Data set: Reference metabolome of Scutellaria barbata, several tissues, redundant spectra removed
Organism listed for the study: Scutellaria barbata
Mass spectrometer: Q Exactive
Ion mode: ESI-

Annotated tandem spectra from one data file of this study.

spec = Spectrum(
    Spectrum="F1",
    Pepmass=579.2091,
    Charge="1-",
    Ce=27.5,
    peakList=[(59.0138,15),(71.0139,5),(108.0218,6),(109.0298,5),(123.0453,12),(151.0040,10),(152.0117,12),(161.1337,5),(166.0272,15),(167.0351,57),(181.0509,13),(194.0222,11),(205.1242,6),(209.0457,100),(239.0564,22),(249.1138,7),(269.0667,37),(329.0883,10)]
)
Ion C28H35O13-, likely [M-H]- of C28H36O13; structure open. (p = 0.83).
Peak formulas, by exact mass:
59.0138: C2H3O2-
71.0139: C3H3O2-
109.0298: C6H5O2-
123.0453: C7H7O2-
152.0117: C7H4O4-•
161.1337: C12H17-
166.0272: C8H6O4-•
167.0351: C8H7O4-
181.0509: C9H9O4-
194.0222: C9H6O5-•
205.1242: C13H17O2-
209.0457: C10H9O5-
239.0564: C11H11O6-
249.1138: C14H17O4-
269.0667: C12H13O7-
329.0883: C14H17O9-

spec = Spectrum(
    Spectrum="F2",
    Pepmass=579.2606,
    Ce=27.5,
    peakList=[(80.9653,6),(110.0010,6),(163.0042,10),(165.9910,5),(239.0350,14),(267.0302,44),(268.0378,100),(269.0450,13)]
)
No annotation.

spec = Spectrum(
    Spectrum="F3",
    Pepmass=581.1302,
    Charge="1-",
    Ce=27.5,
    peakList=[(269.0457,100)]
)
Ion C29H25O13-, likely [M-H]- of C29H26O13; structure open. (p = 0.98).
Peak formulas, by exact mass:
269.0457: C15H9O5-

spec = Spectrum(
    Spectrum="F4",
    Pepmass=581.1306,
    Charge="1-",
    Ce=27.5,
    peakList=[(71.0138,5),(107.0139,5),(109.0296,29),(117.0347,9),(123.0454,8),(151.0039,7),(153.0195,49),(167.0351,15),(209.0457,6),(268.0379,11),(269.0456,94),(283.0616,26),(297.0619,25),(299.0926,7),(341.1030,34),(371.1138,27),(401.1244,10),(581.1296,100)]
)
Composition C29H25O13-; not identified further. (p = 0.99).
Peak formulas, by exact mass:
71.0138: C3H3O2-
109.0296: C6H5O2-
117.0347: C8H5O-
123.0454: C7H7O2-
153.0195: C7H5O4-
167.0351: C8H7O4-
209.0457: C10H9O5-
268.0379: C15H8O5-•
269.0456: C15H9O5-
283.0616: C16H11O5-
297.0619: C13H13O8-
299.0926: C17H15O5-
341.1030: C19H17O6-
371.1138: C20H19O7-
401.1244: C21H21O8- loss of C8H4O5
581.1296: C29H25O13- (precursor)

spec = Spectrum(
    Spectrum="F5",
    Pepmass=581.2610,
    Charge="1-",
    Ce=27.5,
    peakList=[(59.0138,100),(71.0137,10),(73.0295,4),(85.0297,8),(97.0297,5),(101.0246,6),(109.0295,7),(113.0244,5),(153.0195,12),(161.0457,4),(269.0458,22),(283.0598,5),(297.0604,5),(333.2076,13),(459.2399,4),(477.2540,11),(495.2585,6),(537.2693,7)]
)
Ion C29H41O12-, likely [M-H]- of C29H42O12; structure open. (p = 0.93).
Peak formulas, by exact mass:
59.0138: C2H3O2-
71.0137: C3H3O2-
73.0295: C3H5O2-
85.0297: C4H5O2-
97.0297: C5H5O2-
101.0246: C4H5O3-
109.0295: C6H5O2-
113.0244: C5H5O3-
153.0195: C7H5O4-
161.0457: C6H9O5-
269.0458: C15H9O5-
333.2076: C20H29O4-
459.2399: C26H35O7- loss of C3H6O5
537.2693: C28H41O10- loss of CO2

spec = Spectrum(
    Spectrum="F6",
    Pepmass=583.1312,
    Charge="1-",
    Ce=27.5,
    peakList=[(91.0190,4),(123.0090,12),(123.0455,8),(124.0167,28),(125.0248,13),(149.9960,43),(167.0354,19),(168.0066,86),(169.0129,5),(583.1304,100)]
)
Ion C25H27O16-, likely [M-H]- of C25H28O16; structure open. (p = 1.00).
Peak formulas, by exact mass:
123.0455: C7H7O2-
124.0167: C6H4O3-•
125.0248: C6H5O3-
167.0354: C8H7O4-
168.0066: C7H4O5-•
583.1304: C25H27O16- (precursor)
Candidates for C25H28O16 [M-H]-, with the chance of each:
COc1cc(C(=O)OCC2(O)COC(OC3C(Oc4cc(C(=O)O)c(O)cc4O)OCC(O)C3O)C2O)ccc1O (in silico) 0.13
none of these 0.87

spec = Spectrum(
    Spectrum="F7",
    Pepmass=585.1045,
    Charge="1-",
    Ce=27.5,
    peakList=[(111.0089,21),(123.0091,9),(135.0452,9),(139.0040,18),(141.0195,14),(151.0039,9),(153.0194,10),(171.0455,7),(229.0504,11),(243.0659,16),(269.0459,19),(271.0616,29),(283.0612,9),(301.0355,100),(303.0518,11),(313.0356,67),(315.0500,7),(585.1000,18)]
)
Composition C31H21O12-; not identified further. (p = 0.98).
Peak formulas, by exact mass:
111.0089: C5H3O3-
135.0452: C8H7O2-
141.0195: C6H5O4-
153.0194: C7H5O4-
171.0455: C11H7O2-
229.0504: C13H9O4-
243.0659: C14H11O4-
269.0459: C15H9O5-
271.0616: C15H11O5-
283.0612: C16H11O5-
301.0355: C15H9O7-
303.0518: C15H11O7-
313.0356: C16H9O7-
585.1000: C31H21O12- (precursor)

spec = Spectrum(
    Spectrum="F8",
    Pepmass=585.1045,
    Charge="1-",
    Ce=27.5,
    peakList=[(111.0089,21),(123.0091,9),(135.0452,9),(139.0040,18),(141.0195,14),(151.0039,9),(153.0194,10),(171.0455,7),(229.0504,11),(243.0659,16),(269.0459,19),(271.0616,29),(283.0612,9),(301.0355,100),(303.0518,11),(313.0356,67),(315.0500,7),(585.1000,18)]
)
Composition C31H21O12-; not identified further. (p = 0.98).
Peak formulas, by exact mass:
111.0089: C5H3O3-
135.0452: C8H7O2-
141.0195: C6H5O4-
153.0194: C7H5O4-
171.0455: C11H7O2-
229.0504: C13H9O4-
243.0659: C14H11O4-
269.0459: C15H9O5-
271.0616: C15H11O5-
283.0612: C16H11O5-
301.0355: C15H9O7-
303.0518: C15H11O7-
313.0356: C16H9O7-
585.1000: C31H21O12- (precursor)

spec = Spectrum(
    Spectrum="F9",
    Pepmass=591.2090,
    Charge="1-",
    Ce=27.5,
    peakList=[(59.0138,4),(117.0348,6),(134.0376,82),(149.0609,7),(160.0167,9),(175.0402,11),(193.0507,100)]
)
Ion C29H35O13-, likely [M-H]- of C29H36O13; structure open. (p = 0.99).
Peak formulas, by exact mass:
59.0138: C2H3O2-
117.0348: C8H5O-
134.0376: C8H6O2-•
149.0609: C9H9O2-
175.0402: C10H7O3-
193.0507: C10H9O4-

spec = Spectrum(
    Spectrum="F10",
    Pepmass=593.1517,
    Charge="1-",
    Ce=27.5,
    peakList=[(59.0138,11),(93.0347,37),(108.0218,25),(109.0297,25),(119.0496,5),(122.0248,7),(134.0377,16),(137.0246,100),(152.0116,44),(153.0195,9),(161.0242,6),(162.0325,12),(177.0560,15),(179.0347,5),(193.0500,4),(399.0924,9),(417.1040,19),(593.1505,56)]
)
Ion C27H29O15-, likely [M-H]- of C27H30O15; structure open. (p = 0.91).
Peak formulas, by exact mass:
59.0138: C2H3O2-
93.0347: C6H5O-
108.0218: C6H4O2-•
109.0297: C6H5O2-
119.0496: C8H7O-
134.0377: C8H6O2-•
137.0246: C7H5O3-
152.0116: C7H4O4-•
153.0195: C7H5O4-
161.0242: C9H5O3-
162.0325: C9H6O3-•
177.0560: C10H9O3-
179.0347: C9H7O4-
193.0500: C10H9O4-
399.0924: C17H19O11- loss of C10H10O4
417.1040: C17H21O12- loss of C10H8O3
593.1505: C27H29O15- (precursor)
Candidates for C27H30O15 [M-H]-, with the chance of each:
COc1cc(C=CC(=O)OCC2(O)COC(OC3C(Oc4ccc(O)c(C(=O)O)c4)OCC(O)C3O)C2O)ccc1O (in silico) 0.12
none of these 0.88

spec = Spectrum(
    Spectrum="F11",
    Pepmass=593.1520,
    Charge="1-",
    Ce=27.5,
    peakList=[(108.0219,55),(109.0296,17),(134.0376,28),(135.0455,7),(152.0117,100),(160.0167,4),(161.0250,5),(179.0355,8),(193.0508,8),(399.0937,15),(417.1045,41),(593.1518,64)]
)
Ion C27H29O15-, likely [M-H]- of C27H30O15; structure open. (p = 0.92).
Peak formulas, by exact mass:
108.0219: C6H4O2-•
109.0296: C6H5O2-
134.0376: C8H6O2-•
135.0455: C8H7O2-
152.0117: C7H4O4-•
161.0250: C9H5O3-
179.0355: C9H7O4-
193.0508: C10H9O4-
399.0937: C17H19O11- loss of C10H10O4
417.1045: C17H21O12- loss of C10H8O3
593.1518: C27H29O15- (precursor)
Candidates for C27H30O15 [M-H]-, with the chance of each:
COc1cc(C=CC(=O)OCC2(O)COC(OC3C(Oc4ccc(O)c(C(=O)O)c4)OCC(O)C3O)C2O)ccc1O (in silico) 0.10
none of these 0.90

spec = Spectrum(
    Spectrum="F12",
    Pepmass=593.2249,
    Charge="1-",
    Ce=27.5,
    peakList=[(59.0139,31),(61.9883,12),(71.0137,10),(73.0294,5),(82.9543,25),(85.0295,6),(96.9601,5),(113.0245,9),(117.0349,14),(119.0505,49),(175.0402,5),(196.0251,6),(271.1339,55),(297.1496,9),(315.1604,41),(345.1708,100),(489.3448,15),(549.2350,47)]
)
Composition C29H37O13-; not identified further. (p = 0.97).
Peak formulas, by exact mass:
59.0139: C2H3O2-
71.0137: C3H3O2-
73.0294: C3H5O2-
85.0295: C4H5O2-
113.0245: C5H5O3-
117.0349: C8H5O-
119.0505: C8H7O-
175.0402: C10H7O3-
271.1339: C17H19O3-
297.1496: C19H21O3-
315.1604: C19H23O4-
345.1708: C20H25O5-
549.2350: C28H37O11- loss of CO2

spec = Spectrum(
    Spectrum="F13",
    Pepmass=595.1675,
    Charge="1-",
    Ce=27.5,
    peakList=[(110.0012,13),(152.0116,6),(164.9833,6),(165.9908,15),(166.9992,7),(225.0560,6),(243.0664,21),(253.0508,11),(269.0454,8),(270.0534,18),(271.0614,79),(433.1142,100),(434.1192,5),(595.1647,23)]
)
Ion C27H31O15-, likely [M-H]- of C27H32O15; structure open. (p = 1.00).
Peak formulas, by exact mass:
225.0560: C14H9O3-
243.0664: C14H11O4-
253.0508: C15H9O4-
269.0454: C15H9O5-
270.0534: C15H10O5-•
271.0614: C15H11O5-
433.1142: C21H21O10- loss of C6H10O5
595.1647: C27H31O15- (precursor)

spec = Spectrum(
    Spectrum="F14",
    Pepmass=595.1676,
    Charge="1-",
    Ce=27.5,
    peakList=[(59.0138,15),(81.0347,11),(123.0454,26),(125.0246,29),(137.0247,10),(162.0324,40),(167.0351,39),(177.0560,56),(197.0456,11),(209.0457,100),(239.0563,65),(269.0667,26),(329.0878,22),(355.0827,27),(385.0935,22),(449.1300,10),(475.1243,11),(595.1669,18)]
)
Ion C27H31O15-, likely [M-H]- of C27H32O15; structure open. (p = 0.97).
Peak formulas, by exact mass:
59.0138: C2H3O2-
81.0347: C5H5O-
123.0454: C7H7O2-
125.0246: C6H5O3-
137.0247: C7H5O3-
162.0324: C9H6O3-•
167.0351: C8H7O4-
177.0560: C10H9O3-
197.0456: C9H9O5-
209.0457: C10H9O5-
239.0563: C11H11O6-
269.0667: C12H13O7-
329.0878: C14H17O9-
355.0827: C19H15O7-
385.0935: C20H17O8-
449.1300: C18H25O13- loss of C9H6O2
475.1243: C23H23O11- loss of C4H8O4
595.1669: C27H31O15- (precursor)

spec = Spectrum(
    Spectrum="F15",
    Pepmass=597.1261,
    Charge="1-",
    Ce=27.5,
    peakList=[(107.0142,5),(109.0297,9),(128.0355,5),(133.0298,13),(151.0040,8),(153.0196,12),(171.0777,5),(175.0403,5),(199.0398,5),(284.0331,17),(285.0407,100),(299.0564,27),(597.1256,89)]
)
Ion C29H25O14-, likely [M-H]- of C29H26O14; structure open. (p = 0.99).
Peak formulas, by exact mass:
109.0297: C6H5O2-
133.0298: C8H5O2-
153.0196: C7H5O4-
175.0403: C10H7O3-
199.0398: C12H7O3-
284.0331: C15H8O6-•
285.0407: C15H9O6-
299.0564: C16H11O6-
597.1256: C29H25O14- (precursor)
Candidates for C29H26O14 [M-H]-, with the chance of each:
COc1cc(C(=O)OCC2OC(Oc3cc(O)c4c(=O)cc(-c5ccc(O)c(O)c5)oc4c3)C(O)C(O)C2O)ccc1O (in silico) 0.14
none of these 0.86

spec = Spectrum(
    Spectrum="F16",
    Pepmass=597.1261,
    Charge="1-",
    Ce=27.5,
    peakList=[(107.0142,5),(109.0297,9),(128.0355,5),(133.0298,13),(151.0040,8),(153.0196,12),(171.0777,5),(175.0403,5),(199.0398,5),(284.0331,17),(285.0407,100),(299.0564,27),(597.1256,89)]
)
Ion C29H25O14-, likely [M-H]- of C29H26O14; structure open. (p = 0.99).
Peak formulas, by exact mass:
109.0297: C6H5O2-
133.0298: C8H5O2-
153.0196: C7H5O4-
175.0403: C10H7O3-
199.0398: C12H7O3-
284.0331: C15H8O6-•
285.0407: C15H9O6-
299.0564: C16H11O6-
597.1256: C29H25O14- (precursor)
Candidates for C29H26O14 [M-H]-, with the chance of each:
COc1cc(C(=O)OCC2OC(Oc3cc(O)c4c(=O)cc(-c5ccc(O)c(O)c5)oc4c3)C(O)C(O)C2O)ccc1O (in silico) 0.14
none of these 0.86

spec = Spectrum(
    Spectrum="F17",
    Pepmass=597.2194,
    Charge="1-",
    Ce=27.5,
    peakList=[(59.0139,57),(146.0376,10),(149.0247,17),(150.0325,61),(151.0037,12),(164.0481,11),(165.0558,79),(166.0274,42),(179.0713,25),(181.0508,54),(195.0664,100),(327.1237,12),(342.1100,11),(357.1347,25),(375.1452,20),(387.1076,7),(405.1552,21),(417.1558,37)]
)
Ion C28H37O14-, likely [M+CH3COO]- of C26H34O12; structure open. (p = 0.92).
Peak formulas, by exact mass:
59.0139: C2H3O2-
146.0376: C9H6O2-•
149.0247: C8H5O3-
150.0325: C8H6O3-•
164.0481: C9H8O3-•
165.0558: C9H9O3-
166.0274: C8H6O4-•
179.0713: C10H11O3-
181.0508: C9H9O4-
195.0664: C10H11O4-
327.1237: C19H19O5-
357.1347: C20H21O6-
375.1452: C20H23O7-
405.1552: C21H25O8- loss of C7H12O6
417.1558: C22H25O8- loss of C6H12O6
Candidates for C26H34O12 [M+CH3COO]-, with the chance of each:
Citrusin A, COc1cc(C=CCO)ccc1OC(CO)C(O)c1ccc(OC2OC(CO)C(O)C(O)C2O)c(OC)c1 0.53
COc1ccc(C=CCO)cc1OC(CO)C(O)c1ccc(OC2OC(CO)C(O)C(O)C2O)c(OC)c1 0.08
COc1cc(C(O)C(CO)Oc2ccc(C=CCOC3OC(CO)C(O)C(O)C3O)cc2OC)ccc1O 0.03
none of these 0.36

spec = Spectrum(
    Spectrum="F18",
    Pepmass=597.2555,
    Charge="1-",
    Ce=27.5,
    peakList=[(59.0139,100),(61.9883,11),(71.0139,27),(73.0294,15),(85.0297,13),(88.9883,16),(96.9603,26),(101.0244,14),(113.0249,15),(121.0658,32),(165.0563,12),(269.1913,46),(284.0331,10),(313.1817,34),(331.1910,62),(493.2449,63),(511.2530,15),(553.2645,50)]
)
Composition C29H41O13-; not identified further. (p = 0.93).
Peak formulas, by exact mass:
59.0139: C2H3O2-
71.0139: C3H3O2-
73.0294: C3H5O2-
85.0297: C4H5O2-
88.9883: C2HO4-
101.0244: C4H5O3-
113.0249: C5H5O3-
121.0658: C8H9O-
165.0563: C9H9O3-
269.1913: C19H25O-
284.0331: C15H8O6-•
313.1817: C20H25O3-
331.1910: C20H27O4-
493.2449: C26H37O9- loss of C3H4O4
553.2645: C28H41O11- loss of CO2

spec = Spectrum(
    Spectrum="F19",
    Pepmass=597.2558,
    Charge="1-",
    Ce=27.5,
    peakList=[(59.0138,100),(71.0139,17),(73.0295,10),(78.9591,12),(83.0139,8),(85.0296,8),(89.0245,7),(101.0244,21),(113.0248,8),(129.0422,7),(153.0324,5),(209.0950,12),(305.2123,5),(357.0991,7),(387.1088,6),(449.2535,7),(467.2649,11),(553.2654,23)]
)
Ion C29H41O13-, likely [M-H]- of C29H42O13; structure open. (p = 0.92).
Peak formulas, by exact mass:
59.0138: C2H3O2-
71.0139: C3H3O2-
73.0295: C3H5O2-
83.0139: C4H3O2-
85.0296: C4H5O2-
89.0245: C3H5O3-
101.0244: C4H5O3-
113.0248: C5H5O3-
305.2123: C19H29O3-
449.2535: C25H37O7- loss of C4H4O6
467.2649: C25H39O8- loss of C4H2O5
553.2654: C28H41O11- loss of CO2

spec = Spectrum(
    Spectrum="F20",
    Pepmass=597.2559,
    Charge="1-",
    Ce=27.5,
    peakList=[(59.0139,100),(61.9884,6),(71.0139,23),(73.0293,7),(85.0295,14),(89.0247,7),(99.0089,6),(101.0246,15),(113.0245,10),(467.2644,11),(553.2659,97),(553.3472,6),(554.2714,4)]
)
Composition C29H41O13-; not identified further. (p = 0.98).
Peak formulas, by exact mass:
59.0139: C2H3O2-
71.0139: C3H3O2-
73.0293: C3H5O2-
85.0295: C4H5O2-
89.0247: C3H5O3-
99.0089: C4H3O3-
101.0246: C4H5O3-
113.0245: C5H5O3-
467.2644: C25H39O8- loss of C4H2O5
553.2659: C28H41O11- loss of CO2

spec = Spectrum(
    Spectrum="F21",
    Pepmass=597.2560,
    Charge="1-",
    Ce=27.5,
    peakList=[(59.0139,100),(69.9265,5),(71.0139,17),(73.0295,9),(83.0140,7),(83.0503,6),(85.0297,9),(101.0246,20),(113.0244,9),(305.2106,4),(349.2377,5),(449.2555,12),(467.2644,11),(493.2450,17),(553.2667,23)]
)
Ion C29H41O13-, likely [M-H]- of C29H42O13; structure open. (p = 0.93).
Peak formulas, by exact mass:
59.0139: C2H3O2-
71.0139: C3H3O2-
73.0295: C3H5O2-
83.0140: C4H3O2-
83.0503: C5H7O-
85.0297: C4H5O2-
101.0246: C4H5O3-
113.0244: C5H5O3-
349.2377: C21H33O4-
449.2555: C25H37O7- loss of C4H4O6
467.2644: C25H39O8- loss of C4H2O5
493.2450: C26H37O9- loss of C3H4O4
553.2667: C28H41O11- loss of CO2

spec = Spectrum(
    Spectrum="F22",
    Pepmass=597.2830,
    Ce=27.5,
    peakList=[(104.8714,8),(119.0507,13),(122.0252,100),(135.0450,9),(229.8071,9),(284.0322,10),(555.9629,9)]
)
No confident match or formula.

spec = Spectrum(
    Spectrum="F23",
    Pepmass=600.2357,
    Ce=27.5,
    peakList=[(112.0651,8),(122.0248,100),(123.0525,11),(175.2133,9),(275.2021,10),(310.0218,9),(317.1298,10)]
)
Unassigned.

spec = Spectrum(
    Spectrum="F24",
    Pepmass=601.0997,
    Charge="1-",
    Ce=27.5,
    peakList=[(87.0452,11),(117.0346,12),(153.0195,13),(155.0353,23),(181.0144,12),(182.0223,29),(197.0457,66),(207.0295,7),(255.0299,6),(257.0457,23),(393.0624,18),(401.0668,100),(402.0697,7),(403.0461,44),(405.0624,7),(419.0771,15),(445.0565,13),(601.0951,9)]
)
Composition C31H21O13-; not identified further. (p = 0.96).
Peak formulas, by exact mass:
87.0452: C4H7O2-
117.0346: C8H5O-
153.0195: C7H5O4-
155.0353: C7H7O4-
181.0144: C8H5O5-
182.0223: C8H6O5-•
197.0457: C9H9O5-
207.0295: C10H7O5-
257.0457: C14H9O5-
393.0624: C21H13O8-
401.0668: C23H13O7-
405.0624: C22H13O8- loss of C9H8O5
419.0771: C23H15O8- loss of C8H6O5
445.0565: C24H13O9- loss of C7H8O4
601.0951: C31H21O13- (precursor)

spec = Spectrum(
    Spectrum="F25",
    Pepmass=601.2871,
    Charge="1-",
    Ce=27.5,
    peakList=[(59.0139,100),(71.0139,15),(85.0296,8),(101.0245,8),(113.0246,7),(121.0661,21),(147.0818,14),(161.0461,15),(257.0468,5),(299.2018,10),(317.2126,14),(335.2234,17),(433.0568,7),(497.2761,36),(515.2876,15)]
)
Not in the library, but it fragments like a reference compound (C=C1C(OC2OC(CO)C(O)C(O)C2O)CC2C(C)(C)C(O)CCC2(C)C1CCC(C)=CCOC(=O)CC(=O)O) offset by +31.9898 = +O2. Likely C29H46O13, observed as [M-H]-. The link is tentative.
Peak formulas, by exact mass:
59.0139: C2H3O2-
71.0139: C3H3O2-
85.0296: C4H5O2-
101.0245: C4H5O3-
113.0246: C5H5O3-
161.0461: C6H9O5-
497.2761: C26H41O9- loss of C3H4O4
515.2876: C26H43O10- loss of C3H2O3

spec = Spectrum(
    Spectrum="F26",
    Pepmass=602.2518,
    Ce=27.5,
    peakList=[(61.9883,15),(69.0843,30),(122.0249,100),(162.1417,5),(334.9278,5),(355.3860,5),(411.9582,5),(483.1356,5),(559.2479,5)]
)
No annotation.

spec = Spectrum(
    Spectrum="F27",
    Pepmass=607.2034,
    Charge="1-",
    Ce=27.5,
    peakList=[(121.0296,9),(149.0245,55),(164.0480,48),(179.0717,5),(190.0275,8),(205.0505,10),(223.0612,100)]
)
Tentative composition C29H35O14-. (p = 0.51).
Peak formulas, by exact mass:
121.0296: C7H5O2-
149.0245: C8H5O3-
164.0480: C9H8O3-•
179.0717: C10H11O3-
205.0505: C11H9O4-
223.0612: C11H11O5-

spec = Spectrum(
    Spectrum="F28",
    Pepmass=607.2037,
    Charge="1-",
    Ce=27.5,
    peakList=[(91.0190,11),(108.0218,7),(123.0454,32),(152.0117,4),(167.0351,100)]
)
Ion C29H35O14-, likely [M-H]- of C29H36O14; structure open. (p = 0.92).
Peak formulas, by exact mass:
123.0454: C7H7O2-
167.0351: C8H7O4-

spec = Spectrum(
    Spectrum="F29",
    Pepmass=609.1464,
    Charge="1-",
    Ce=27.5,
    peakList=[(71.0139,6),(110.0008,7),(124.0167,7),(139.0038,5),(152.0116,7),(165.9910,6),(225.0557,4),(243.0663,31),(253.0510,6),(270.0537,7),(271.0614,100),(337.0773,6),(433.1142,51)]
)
Ion C27H29O16-, likely [M-H]- of C27H30O16; structure open. (p = 0.99).
Peak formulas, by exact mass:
71.0139: C3H3O2-
225.0557: C14H9O3-
243.0663: C14H11O4-
253.0510: C15H9O4-
271.0614: C15H11O5-
337.0773: C12H17O11-
433.1142: C21H21O10- loss of C6H8O6
